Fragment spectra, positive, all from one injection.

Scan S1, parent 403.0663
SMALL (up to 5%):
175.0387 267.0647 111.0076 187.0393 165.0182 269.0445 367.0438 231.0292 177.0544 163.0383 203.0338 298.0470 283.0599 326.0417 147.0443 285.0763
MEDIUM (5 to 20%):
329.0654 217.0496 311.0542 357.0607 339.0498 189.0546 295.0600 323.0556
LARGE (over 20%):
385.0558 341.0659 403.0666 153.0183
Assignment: The ion is C19H15O10+. tR 15.6 min.
Fragment ions: 111.0076 C5H3O3+; 153.0183 C7H5O4+; 165.0182 C8H5O4+; 175.0387 C10H7O3+; 187.0393 C11H7O3+; 189.0546 C11H9O3+; 217.0496 C12H9O4+; 267.0647 C16H11O4+; 269.0445 C15H9O5+; 295.0600 C17H11O5+; 311.0542 C17H11O6+ loss of C2H4O4; 323.0556 C18H11O6+ loss of CH4O4; 329.0654 C17H13O7+ loss of C2H2O3; 339.0498 C18H11O7+ loss of CH2O2 + H2O; 341.0659 C18H13O7+ loss of CH2O3; 357.0607 C18H13O8+ loss of CH2O2; 367.0438 C19H11O8+ loss of 2 H2O; 385.0558 C19H13O9+ loss of H2O; 403.0666 C19H15O10+ (precursor)

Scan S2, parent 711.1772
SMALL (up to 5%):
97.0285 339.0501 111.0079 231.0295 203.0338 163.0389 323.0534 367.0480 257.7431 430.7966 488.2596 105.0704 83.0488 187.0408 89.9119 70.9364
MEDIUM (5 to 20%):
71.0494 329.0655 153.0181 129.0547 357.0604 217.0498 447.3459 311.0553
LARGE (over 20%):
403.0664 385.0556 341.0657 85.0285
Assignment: C31H35O19+; most likely C31H34O19 as [M+H]+. No structure assigned. tR 15.6 min.
Fragment ions: 71.0494 C4H7O+; 85.0285 C4H5O2+; 129.0547 C6H9O3+; 153.0181 C7H5O4+; 217.0498 C12H9O4+; 311.0553 C17H11O6+; 329.0655 C17H13O7+; 341.0657 C18H13O7+; 357.0604 C18H13O8+; 385.0556 C19H13O9+; 403.0664 C19H15O10+

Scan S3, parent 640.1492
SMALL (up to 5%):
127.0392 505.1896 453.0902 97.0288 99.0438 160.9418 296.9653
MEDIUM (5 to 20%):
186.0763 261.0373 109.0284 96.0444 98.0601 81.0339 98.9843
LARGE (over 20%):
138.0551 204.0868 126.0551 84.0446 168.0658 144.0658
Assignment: The ion is C20H35NO20P+. Class: Organooxygen compounds. tR 17.0 min.
Fragment ions: 81.0339 C5H5O+; 84.0446 C4H6NO+; 96.0444 C5H6NO+; 98.0601 C5H8NO+; 98.9843 H4O4P+; 109.0284 C6H5O2+; 126.0551 C6H8NO2+; 138.0551 C7H8NO2+; 144.0658 C6H10NO3+; 168.0658 C8H10NO3+; 186.0763 C8H12NO4+; 204.0868 C8H14NO5+; 261.0373 C6H14O9P+

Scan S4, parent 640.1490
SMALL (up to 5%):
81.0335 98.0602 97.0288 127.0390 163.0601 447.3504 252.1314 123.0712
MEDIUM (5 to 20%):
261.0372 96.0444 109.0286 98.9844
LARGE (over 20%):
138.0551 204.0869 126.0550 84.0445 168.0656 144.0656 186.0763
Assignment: The ion is C20H35NO20P+. Class: Organooxygen compounds. tR 17.9 min.
Fragment ions: 81.0335 C5H5O+; 84.0445 C4H6NO+; 96.0444 C5H6NO+; 98.0602 C5H8NO+; 98.9844 H4O4P+; 109.0286 C6H5O2+; 126.0550 C6H8NO2+; 138.0551 C7H8NO2+; 144.0656 C6H10NO3+; 168.0656 C8H10NO3+; 186.0763 C8H12NO4+; 204.0869 C8H14NO5+; 261.0372 C6H14O9P+

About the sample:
Organism: Solanum lycopersicum
Instrument: Q Exactive
Extract: methanol-water (1:1)
Material: Leaves
Method: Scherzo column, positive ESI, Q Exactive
Data set: Tomato Endophyte Positive Mode
Tags: Tomato, Endophyte
Repository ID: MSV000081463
